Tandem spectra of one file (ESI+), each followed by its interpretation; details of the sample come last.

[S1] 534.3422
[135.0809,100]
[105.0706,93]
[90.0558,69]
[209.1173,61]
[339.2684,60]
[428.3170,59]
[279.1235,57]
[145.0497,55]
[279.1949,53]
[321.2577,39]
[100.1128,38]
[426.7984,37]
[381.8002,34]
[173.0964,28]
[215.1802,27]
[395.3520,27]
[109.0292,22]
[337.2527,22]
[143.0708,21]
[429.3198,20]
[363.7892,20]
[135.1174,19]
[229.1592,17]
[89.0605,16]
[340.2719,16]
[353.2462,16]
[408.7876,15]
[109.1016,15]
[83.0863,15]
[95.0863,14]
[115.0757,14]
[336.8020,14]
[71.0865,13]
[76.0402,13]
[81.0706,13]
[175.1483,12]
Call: The ion is C30H48NO7+. Class: Steroids and steroid derivatives. Observed at 774 s.
Annotated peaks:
- 428.3170 C27H42NO3+
- 339.2684 C24H35O+
- 337.2527 C24H33O+
- 321.2577 C24H33+
- 279.1235 C15H19O5+
- 229.1592 C16H21O+
- 215.1802 C16H23+
- 209.1173 C12H17O3+
- 175.1483 C13H19+
- 173.0964 C12H13O+
- 145.0497 C6H9O4+
- 135.1174 C10H15+
- 135.0809 C9H11O+
- 115.0757 C6H11O2+
- 109.1016 C8H13+
- 109.0292 C6H5O2+
- 105.0706 C8H9+
- 100.1128 C6H14N+
- 95.0863 C7H11+
- 90.0558 C3H8NO2+
- 83.0863 C6H11+
- 81.0706 C6H9+
- 76.0402 C2H6NO2+
- 71.0865 C5H11+

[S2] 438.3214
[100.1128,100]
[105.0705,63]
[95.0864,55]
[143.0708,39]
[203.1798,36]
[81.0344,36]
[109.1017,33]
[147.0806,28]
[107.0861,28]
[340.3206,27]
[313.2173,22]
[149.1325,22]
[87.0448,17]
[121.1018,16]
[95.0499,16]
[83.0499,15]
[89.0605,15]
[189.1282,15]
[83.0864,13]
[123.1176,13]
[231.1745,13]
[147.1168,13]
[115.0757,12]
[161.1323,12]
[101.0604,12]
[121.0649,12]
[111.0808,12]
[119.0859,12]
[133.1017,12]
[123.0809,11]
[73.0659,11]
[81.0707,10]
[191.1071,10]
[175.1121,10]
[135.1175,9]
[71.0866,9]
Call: Ion formula probably C25H44NO5+. Observed at 777 s.
Annotated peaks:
- 231.1745 C16H23O+
- 203.1798 C15H23+
- 191.1071 C12H15O2+
- 189.1282 C13H17O+
- 175.1121 C12H15O+
- 161.1323 C12H17+
- 149.1325 C11H17+
- 147.1168 C11H15+
- 147.0806 C10H11O+
- 135.1175 C10H15+
- 133.1017 C10H13+
- 123.1176 C9H15+
- 123.0809 C8H11O+
- 121.1018 C9H13+
- 121.0649 C8H9O+
- 119.0859 C9H11+
- 115.0757 C6H11O2+
- 111.0808 C7H11O+
- 109.1017 C8H13+
- 107.0861 C8H11+
- 105.0705 C8H9+
- 101.0604 C5H9O2+
- 95.0864 C7H11+
- 95.0499 C6H7O+
- 87.0448 C4H7O2+
- 83.0864 C6H11+
- 83.0499 C5H7O+
- 81.0707 C6H9+
- 81.0344 C5H5O+
- 73.0659 C4H9O+
- 71.0866 C5H11+

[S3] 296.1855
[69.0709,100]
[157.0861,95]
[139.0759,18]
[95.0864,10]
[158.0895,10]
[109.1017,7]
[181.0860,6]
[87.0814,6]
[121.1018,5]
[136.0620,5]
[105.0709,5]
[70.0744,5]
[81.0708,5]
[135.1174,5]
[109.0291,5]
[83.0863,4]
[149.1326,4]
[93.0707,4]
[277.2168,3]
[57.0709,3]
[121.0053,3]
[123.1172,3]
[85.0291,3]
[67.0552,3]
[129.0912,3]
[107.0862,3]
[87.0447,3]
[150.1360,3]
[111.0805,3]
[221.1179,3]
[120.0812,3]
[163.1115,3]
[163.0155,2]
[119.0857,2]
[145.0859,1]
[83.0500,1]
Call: Likely formula C16H22O4 ([M+NH4]+, ion C16H26NO4+). Observed at 783 s.
Annotated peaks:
- 181.0860 C10H13O3+
- 157.0861 C8H13O3+
- 149.1326 C11H17+
- 139.0759 C8H11O2+
- 135.1174 C10H15+
- 121.1018 C9H13+
- 109.1017 C8H13+
- 109.0291 C6H5O2+
- 105.0709 C8H9+
- 95.0864 C7H11+
- 87.0814 C5H11O+
- 83.0863 C6H11+
- 81.0708 C6H9+
- 69.0709 C5H9+

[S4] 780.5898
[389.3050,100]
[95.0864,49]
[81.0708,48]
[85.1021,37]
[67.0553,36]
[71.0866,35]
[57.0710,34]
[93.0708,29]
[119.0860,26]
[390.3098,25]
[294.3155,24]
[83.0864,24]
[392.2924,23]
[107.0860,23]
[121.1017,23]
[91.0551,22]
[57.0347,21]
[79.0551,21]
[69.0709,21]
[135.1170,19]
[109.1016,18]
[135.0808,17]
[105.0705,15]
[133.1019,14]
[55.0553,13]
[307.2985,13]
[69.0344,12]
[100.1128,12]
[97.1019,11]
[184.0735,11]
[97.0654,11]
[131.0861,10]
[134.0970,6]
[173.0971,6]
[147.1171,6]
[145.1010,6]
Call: The ion is C45H83NO7P+. Class: Glycerophospholipids. Observed at 767 s.
Annotated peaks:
- 392.2924 C20H43NO4P+
- 389.3050 C25H41O3+
- 294.3155 C20H40N+
- 184.0735 C5H15NO4P+
- 173.0971 C12H13O+
- 147.1171 C11H15+
- 145.1010 C11H13+
- 135.1170 C10H15+
- 135.0808 C9H11O+
- 134.0970 C9H12N+
- 133.1019 C10H13+
- 131.0861 C10H11+
- 121.1017 C9H13+
- 119.0860 C9H11+
- 109.1016 C8H13+
- 107.0860 C8H11+
- 105.0705 C8H9+
- 100.1128 C6H14N+
- 97.1019 C7H13+
- 97.0654 C6H9O+
- 95.0864 C7H11+
- 93.0708 C7H9+
- 91.0551 C7H7+
- 85.1021 C6H13+
- 83.0864 C6H11+
- 81.0708 C6H9+
- 79.0551 C6H7+
- 71.0866 C5H11+
- 69.0709 C5H9+
- 69.0344 C4H5O+
- 67.0553 C5H7+
- 57.0710 C4H9+
- 57.0347 C3H5O+
- 55.0553 C4H7+

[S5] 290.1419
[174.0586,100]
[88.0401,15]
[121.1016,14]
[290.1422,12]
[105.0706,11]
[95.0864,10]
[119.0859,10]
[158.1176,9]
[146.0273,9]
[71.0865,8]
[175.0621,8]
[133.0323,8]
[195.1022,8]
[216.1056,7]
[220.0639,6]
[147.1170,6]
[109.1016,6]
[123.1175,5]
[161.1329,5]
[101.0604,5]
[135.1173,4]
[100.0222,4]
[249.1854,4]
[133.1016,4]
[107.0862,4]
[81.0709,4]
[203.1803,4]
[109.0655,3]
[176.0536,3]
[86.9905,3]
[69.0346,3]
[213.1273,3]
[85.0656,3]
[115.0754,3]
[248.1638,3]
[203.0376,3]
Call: Likely formula C13H23NO4S ([M+H]+, ion C13H24NO4S+). Class: Carboxylic acids and derivatives. Observed at 781 s.
Annotated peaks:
- 290.1422 C13H24NO4S+ (precursor)
- 220.0639 C8H14NO4S+ (loss of C5H10)
- 216.1056 C10H18NO2S+ (loss of C3H6O2)
- 195.1022 C11H15O3+ (loss of C2H9NOS)
- 174.0586 C7H12NO2S+
- 161.1329 C12H17+
- 158.1176 C8H16NO2+
- 147.1170 C11H15+
- 146.0273 C5H8NO2S+
- 135.1173 C10H15+
- 133.0323 C5H9O2S+
- 123.1175 C9H15+
- 121.1016 C9H13+
- 119.0859 C9H11+
- 109.1016 C8H13+
- 105.0706 C8H9+
- 101.0604 C5H9O2+
- 100.0222 C4H6NS+
- 95.0864 C7H11+
- 88.0401 C3H6NO2+
- 71.0865 C5H11+

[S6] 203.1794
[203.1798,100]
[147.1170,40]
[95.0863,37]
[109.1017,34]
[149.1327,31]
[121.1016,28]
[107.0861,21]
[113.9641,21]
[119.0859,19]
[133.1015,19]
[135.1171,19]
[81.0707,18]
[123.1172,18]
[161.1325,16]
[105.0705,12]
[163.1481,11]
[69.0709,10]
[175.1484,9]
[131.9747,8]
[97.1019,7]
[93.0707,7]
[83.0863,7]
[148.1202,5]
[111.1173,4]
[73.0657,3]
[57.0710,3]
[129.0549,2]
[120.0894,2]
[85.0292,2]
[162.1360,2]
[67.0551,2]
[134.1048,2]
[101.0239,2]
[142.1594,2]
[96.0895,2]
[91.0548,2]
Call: The ion is C15H23+. Co-elutes with S2, which gives this ion as a fragment: possibly formed in the source. Observed at 775 s.
Annotated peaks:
- 203.1798 C15H23+ (precursor)
- 175.1484 C13H19+ (loss of C2H4)
- 163.1481 C12H19+ (loss of C3H4)
- 161.1325 C12H17+ (loss of C3H6)
- 149.1327 C11H17+ (loss of C4H6)
- 147.1170 C11H15+ (loss of C4H8)
- 135.1171 C10H15+ (loss of C5H8)
- 133.1015 C10H13+ (loss of C5H10)
- 123.1172 C9H15+ (loss of C6H8)
- 121.1016 C9H13+ (loss of C6H10)
- 119.0859 C9H11+ (loss of C6H12)
- 111.1173 C8H15+ (loss of C7H8)
- 109.1017 C8H13+ (loss of C7H10)
- 107.0861 C8H11+ (loss of C7H12)
- 105.0705 C8H9+ (loss of C7H14)
- 97.1019 C7H13+
- 95.0863 C7H11+
- 93.0707 C7H9+
- 91.0548 C7H7+
- 83.0863 C6H11+
- 81.0707 C6H9+
- 69.0709 C5H9+
- 67.0551 C5H7+
- 57.0710 C4H9+

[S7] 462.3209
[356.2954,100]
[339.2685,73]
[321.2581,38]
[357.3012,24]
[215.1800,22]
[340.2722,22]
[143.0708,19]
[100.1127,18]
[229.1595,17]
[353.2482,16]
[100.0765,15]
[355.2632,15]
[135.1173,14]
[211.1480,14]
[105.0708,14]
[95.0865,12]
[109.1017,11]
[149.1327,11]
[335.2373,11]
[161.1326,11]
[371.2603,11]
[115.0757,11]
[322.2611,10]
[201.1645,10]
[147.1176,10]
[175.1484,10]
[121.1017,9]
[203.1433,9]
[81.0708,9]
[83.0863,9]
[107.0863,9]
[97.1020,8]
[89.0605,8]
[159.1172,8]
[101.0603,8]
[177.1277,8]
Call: Ion formula probably C27H44NO5+. Class: Steroids and steroid derivatives. Observed at 778 s.
Annotated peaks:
- 371.2603 C24H35O3+ (loss of C3H9NO2)
- 356.2954 C24H38NO+
- 355.2632 C24H35O2+
- 353.2482 C24H33O2+
- 339.2685 C24H35O+
- 335.2373 C24H31O+
- 321.2581 C24H33+
- 229.1595 C16H21O+
- 215.1800 C16H23+
- 211.1480 C16H19+
- 203.1433 C14H19O+
- 201.1645 C15H21+
- 177.1277 C12H17O+
- 175.1484 C13H19+
- 161.1326 C12H17+
- 159.1172 C12H15+
- 149.1327 C11H17+
- 147.1176 C11H15+
- 135.1173 C10H15+
- 121.1017 C9H13+
- 115.0757 C6H11O2+
- 109.1017 C8H13+
- 107.0863 C8H11+
- 105.0708 C8H9+
- 101.0603 C5H9O2+
- 100.1127 C6H14N+
- 100.0765 C5H10NO+
- 97.1020 C7H13+
- 95.0865 C7H11+
- 83.0863 C6H11+
- 81.0708 C6H9+

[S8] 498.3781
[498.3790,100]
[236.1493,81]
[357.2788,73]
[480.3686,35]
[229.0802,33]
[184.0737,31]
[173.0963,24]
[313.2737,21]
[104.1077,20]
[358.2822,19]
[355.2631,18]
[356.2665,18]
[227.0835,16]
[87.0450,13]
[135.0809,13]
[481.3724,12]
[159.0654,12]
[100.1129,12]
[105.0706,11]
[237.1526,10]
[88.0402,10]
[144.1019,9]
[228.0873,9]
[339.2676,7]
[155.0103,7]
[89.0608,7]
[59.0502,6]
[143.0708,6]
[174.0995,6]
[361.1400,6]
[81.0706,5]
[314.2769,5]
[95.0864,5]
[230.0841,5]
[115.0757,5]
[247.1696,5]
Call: Lipid: LDGTS 18:2 (C28H51NO6, [M+H]+). The chain is known only by its carbons and double bonds. Observed at 765 s.
Annotated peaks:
- 498.3790 C28H52NO6+ (precursor)
- 480.3686 C28H50NO5+ (loss of H2O)
- 313.2737 C19H37O3+
- 247.1696 C16H23O2+
- 236.1493 C10H22NO5+
- 228.0873 C10H14NO5+
- 173.0963 C12H13O+
- 159.0654 C7H11O4+
- 144.1019 C7H14NO2+
- 135.0809 C9H11O+
- 115.0757 C6H11O2+
- 105.0706 C8H9+
- 100.1129 C6H14N+
- 95.0864 C7H11+
- 88.0402 C3H6NO2+
- 87.0450 C4H7O2+
- 81.0706 C6H9+
- 59.0502 C3H7O+

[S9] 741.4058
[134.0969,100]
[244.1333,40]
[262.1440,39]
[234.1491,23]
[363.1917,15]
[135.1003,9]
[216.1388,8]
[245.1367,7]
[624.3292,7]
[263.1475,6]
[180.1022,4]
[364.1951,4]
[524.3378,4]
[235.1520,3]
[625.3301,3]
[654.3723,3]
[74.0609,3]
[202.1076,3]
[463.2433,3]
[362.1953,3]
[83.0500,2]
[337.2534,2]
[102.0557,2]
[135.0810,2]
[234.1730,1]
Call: Not annotated. Observed at 765 s.

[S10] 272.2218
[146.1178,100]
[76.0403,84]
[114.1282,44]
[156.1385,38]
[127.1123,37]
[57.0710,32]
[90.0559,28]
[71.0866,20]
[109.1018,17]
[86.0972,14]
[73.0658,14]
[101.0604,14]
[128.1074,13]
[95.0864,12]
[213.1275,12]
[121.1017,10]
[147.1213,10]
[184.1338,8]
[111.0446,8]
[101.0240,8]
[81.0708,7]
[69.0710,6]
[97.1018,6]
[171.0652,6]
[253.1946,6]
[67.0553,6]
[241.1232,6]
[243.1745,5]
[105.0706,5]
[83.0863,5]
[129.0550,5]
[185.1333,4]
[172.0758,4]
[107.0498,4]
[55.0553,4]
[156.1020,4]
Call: Likely formula C15H29NO3 ([M+H]+, ion C15H30NO3+). Class: Carboxylic acids and derivatives. Observed at 776 s.
Annotated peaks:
- 184.1338 C10H18NO2+ (loss of C5H12O)
- 156.1385 C9H18NO+
- 146.1178 C7H16NO2+
- 129.0550 C6H9O3+
- 128.1074 C7H14NO+
- 127.1123 C8H15O+
- 121.1017 C9H13+
- 114.1282 C7H16N+
- 111.0446 C6H7O2+
- 109.1018 C8H13+
- 105.0706 C8H9+
- 101.0604 C5H9O2+
- 101.0240 C4H5O3+
- 97.1018 C7H13+
- 95.0864 C7H11+
- 90.0559 C3H8NO2+
- 86.0972 C5H12N+
- 83.0863 C6H11+
- 81.0708 C6H9+
- 76.0403 C2H6NO2+
- 73.0658 C4H9O+
- 71.0866 C5H11+
- 69.0710 C5H9+
- 67.0553 C5H7+
- 57.0710 C4H9+

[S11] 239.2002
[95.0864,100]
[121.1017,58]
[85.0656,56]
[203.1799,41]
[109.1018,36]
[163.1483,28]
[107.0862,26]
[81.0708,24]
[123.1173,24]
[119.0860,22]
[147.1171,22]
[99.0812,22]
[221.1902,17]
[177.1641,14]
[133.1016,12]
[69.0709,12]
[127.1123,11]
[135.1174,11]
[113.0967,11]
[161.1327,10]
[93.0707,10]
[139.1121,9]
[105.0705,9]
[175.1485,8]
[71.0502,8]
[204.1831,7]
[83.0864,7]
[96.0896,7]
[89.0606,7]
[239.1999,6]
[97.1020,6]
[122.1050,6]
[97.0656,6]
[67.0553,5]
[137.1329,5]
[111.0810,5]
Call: Likely formula C15H26O2 ([M+H]+, ion C15H27O2+). Class: Prenol lipids. Observed at 766 s.
Annotated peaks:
- 239.1999 C15H27O2+ (precursor)
- 221.1902 C15H25O+ (loss of H2O)
- 203.1799 C15H23+ (loss of 2 H2O)
- 177.1641 C13H21+ (loss of C2H6O2)
- 175.1485 C13H19+ (loss of C2H8O2)
- 163.1483 C12H19+ (loss of C3H8O2)
- 161.1327 C12H17+ (loss of C3H10O2)
- 139.1121 C9H15O+
- 137.1329 C10H17+
- 135.1174 C10H15+
- 127.1123 C8H15O+
- 123.1173 C9H15+
- 121.1017 C9H13+
- 119.0860 C9H11+
- 113.0967 C7H13O+
- 111.0810 C7H11O+
- 109.1018 C8H13+
- 107.0862 C8H11+
- 105.0705 C8H9+
- 99.0812 C6H11O+
- 97.1020 C7H13+
- 97.0656 C6H9O+
- 95.0864 C7H11+
- 93.0707 C7H9+
- 85.0656 C5H9O+
- 83.0864 C6H11+
- 81.0708 C6H9+
- 71.0502 C4H7O+
- 69.0709 C5H9+
- 67.0553 C5H7+

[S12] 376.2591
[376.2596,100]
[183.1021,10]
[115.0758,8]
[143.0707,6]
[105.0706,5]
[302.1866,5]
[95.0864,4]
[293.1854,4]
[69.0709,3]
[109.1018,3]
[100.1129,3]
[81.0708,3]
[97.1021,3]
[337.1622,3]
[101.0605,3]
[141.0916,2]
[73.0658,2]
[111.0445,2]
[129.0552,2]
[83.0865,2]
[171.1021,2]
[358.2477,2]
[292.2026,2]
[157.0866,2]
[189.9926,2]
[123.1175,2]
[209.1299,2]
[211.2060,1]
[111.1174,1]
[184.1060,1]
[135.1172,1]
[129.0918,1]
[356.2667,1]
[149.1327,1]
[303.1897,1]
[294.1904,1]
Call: Ion formula probably C21H34N3O3+. Observed at 773 s.
Annotated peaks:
- 376.2596 C21H34N3O3+ (precursor)
- 302.1866 C17H24N3O2+ (loss of C4H10O)
- 292.2026 C16H26N3O2+ (loss of C5H8O)
- 211.2060 C14H27O+
- 209.1299 C11H17N2O2+
- 183.1021 C10H15O3+
- 171.1021 C9H15O3+
- 157.0866 C8H13O3+
- 149.1327 C11H17+
- 141.0916 C8H13O2+
- 135.1172 C10H15+
- 129.0918 C7H13O2+
- 129.0552 C6H9O3+
- 123.1175 C9H15+
- 115.0758 C6H11O2+
- 111.1174 C8H15+
- 111.0445 C6H7O2+
- 109.1018 C8H13+
- 105.0706 C8H9+
- 101.0605 C5H9O2+
- 100.1129 C6H14N+
- 97.1021 C7H13+
- 95.0864 C7H11+
- 83.0865 C6H11+
- 81.0708 C6H9+
- 73.0658 C4H9O+
- 69.0709 C5H9+

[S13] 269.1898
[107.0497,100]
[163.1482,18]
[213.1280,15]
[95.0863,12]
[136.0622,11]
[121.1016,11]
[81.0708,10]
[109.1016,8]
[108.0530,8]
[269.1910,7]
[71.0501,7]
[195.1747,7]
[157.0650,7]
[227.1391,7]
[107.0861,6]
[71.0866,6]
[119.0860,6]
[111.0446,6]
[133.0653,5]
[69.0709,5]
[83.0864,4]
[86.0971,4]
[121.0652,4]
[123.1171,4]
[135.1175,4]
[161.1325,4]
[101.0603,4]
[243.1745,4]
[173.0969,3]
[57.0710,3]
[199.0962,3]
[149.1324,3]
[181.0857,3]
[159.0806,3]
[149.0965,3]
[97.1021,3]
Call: The ion is C19H25O+. Observed at 776 s.
Annotated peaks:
- 269.1910 C19H25O+ (precursor)
- 213.1280 C15H17O+ (loss of C4H8)
- 163.1482 C12H19+
- 161.1325 C12H17+
- 157.0650 C11H9O+
- 135.1175 C10H15+
- 133.0653 C9H9O+
- 123.1171 C9H15+
- 121.1016 C9H13+
- 121.0652 C8H9O+
- 119.0860 C9H11+
- 109.1016 C8H13+
- 107.0861 C8H11+
- 107.0497 C7H7O+
- 95.0863 C7H11+
- 83.0864 C6H11+
- 81.0708 C6H9+
- 71.0866 C5H11+
- 71.0501 C4H7O+
- 69.0709 C5H9+

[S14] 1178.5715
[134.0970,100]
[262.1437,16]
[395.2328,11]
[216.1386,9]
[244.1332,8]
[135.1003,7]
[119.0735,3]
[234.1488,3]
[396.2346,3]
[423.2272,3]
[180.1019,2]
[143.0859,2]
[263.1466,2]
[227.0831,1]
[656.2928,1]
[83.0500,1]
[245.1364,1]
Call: Unknown. Observed at 770 s.

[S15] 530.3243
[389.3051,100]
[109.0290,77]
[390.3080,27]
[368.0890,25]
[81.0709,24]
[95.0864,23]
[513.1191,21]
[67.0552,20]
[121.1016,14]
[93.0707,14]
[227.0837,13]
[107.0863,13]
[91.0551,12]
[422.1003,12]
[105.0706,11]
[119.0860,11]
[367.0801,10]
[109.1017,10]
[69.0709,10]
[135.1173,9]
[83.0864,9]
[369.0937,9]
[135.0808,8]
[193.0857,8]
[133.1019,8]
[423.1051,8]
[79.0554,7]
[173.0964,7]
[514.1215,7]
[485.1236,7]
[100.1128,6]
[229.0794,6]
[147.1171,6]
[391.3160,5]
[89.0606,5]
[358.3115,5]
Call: [M+H]+ of LPE 22:4, C27H48NO7P (rule-based lipid annotation). Observed at 776 s.
Annotated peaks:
- 389.3051 C25H41O3+
- 358.3115 C24H40NO+
- 227.0837 C11H16O3P+
- 193.0857 C11H13O3+
- 173.0964 C12H13O+
- 147.1171 C11H15+
- 135.1173 C10H15+
- 135.0808 C9H11O+
- 133.1019 C10H13+
- 121.1016 C9H13+
- 119.0860 C9H11+
- 109.1017 C8H13+
- 109.0290 C6H5O2+
- 107.0863 C8H11+
- 105.0706 C8H9+
- 100.1128 C6H14N+
- 95.0864 C7H11+
- 93.0707 C7H9+
- 91.0551 C7H7+
- 83.0864 C6H11+
- 81.0709 C6H9+
- 79.0554 C6H7+
- 69.0709 C5H9+
- 67.0552 C5H7+

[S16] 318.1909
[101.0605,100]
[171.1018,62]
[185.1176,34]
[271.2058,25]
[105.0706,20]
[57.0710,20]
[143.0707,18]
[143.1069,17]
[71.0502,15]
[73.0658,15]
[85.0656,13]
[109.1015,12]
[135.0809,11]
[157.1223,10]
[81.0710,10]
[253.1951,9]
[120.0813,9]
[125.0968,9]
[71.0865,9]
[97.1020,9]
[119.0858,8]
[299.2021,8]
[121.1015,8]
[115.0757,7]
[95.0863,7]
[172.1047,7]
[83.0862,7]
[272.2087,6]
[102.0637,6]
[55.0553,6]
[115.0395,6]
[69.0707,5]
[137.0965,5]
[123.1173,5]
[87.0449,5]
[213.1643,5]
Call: Likely formula C15H24O6 ([M+NH4]+, ion C15H28NO6+). Observed at 785 s.
Annotated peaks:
- 185.1176 C10H17O3+
- 171.1018 C9H15O3+
- 157.1223 C9H17O2+
- 143.1069 C8H15O2+
- 137.0965 C9H13O+
- 135.0809 C9H11O+
- 125.0968 C8H13O+
- 123.1173 C9H15+
- 121.1015 C9H13+
- 119.0858 C9H11+
- 115.0757 C6H11O2+
- 115.0395 C5H7O3+
- 109.1015 C8H13+
- 105.0706 C8H9+
- 101.0605 C5H9O2+
- 97.1020 C7H13+
- 95.0863 C7H11+
- 87.0449 C4H7O2+
- 85.0656 C5H9O+
- 83.0862 C6H11+
- 81.0710 C6H9+
- 73.0658 C4H9O+
- 71.0865 C5H11+
- 71.0502 C4H7O+
- 69.0707 C5H9+
- 57.0710 C4H9+
- 55.0553 C4H7+

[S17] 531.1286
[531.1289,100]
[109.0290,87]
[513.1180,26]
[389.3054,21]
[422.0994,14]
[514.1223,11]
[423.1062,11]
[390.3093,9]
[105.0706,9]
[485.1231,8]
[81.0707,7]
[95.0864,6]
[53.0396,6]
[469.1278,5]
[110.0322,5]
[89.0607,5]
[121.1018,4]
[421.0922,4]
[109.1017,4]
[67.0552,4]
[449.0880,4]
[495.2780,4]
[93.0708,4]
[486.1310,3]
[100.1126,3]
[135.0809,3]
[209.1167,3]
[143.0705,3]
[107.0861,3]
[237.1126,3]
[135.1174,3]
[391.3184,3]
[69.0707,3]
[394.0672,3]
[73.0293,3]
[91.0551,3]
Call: The ion is best explained as C29H23O10+. Observed at 770 s.
Annotated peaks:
- 531.1289 C29H23O10+ (precursor)
- 513.1180 C29H21O9+ (loss of H2O)
- 485.1231 C28H21O8+ (loss of CH2O2)
- 469.1278 C28H21O7+ (loss of CH2O3)
- 449.0880 C24H17O9+ (loss of C5H6O)
- 422.0994 C23H18O8+•
- 421.0922 C23H17O8+
- 121.1018 C9H13+
- 109.0290 C6H5O2+
- 105.0706 C8H9+
- 95.0864 C7H11+
- 93.0708 C7H9+
- 89.0607 C4H9O2+
- 81.0707 C6H9+
- 67.0552 C5H7+
- 53.0396 C4H5+

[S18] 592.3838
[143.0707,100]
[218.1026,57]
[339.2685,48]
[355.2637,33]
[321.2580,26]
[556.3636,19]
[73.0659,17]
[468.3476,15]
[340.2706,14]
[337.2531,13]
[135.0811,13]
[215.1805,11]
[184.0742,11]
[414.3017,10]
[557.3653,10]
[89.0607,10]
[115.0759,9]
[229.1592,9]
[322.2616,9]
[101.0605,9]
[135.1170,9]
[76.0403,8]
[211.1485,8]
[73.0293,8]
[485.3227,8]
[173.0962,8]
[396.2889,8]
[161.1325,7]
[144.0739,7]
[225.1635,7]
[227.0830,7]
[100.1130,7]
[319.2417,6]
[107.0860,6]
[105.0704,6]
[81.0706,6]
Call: Likely formula C33H53NO8 ([M+H]+, ion C33H54NO8+). Class: Steroids and steroid derivatives. Observed at 766 s.
Annotated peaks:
- 556.3636 C33H50NO6+ (loss of 2 H2O)
- 468.3476 C30H46NO3+
- 414.3017 C26H40NO3+
- 355.2637 C24H35O2+
- 339.2685 C24H35O+
- 337.2531 C24H33O+
- 321.2580 C24H33+
- 319.2417 C24H31+
- 229.1592 C16H21O+
- 218.1026 C9H16NO5+
- 215.1805 C16H23+
- 211.1485 C16H19+
- 184.0742 C9H12O4+•
- 173.0962 C12H13O+
- 161.1325 C12H17+
- 135.1170 C10H15+
- 135.0811 C9H11O+
- 115.0759 C6H11O2+
- 107.0860 C8H11+
- 105.0704 C8H9+
- 101.0605 C5H9O2+
- 100.1130 C6H14N+
- 81.0706 C6H9+
- 76.0403 C2H6NO2+
- 73.0659 C4H9O+
- 73.0293 C3H5O2+

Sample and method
Organism: Fusarium fujikuroi
MS platform: Q Exactive
Sample: material: culture extract; medium: high-nitrogen ICI medium (60 mM NH4NO3); treatment: conditioned medium of R. solanacearum GMI1000 (ralsolamycin producer)
Study: Fusarium
Tags: Co-Culture 10% ICI 100% ICI
Accession: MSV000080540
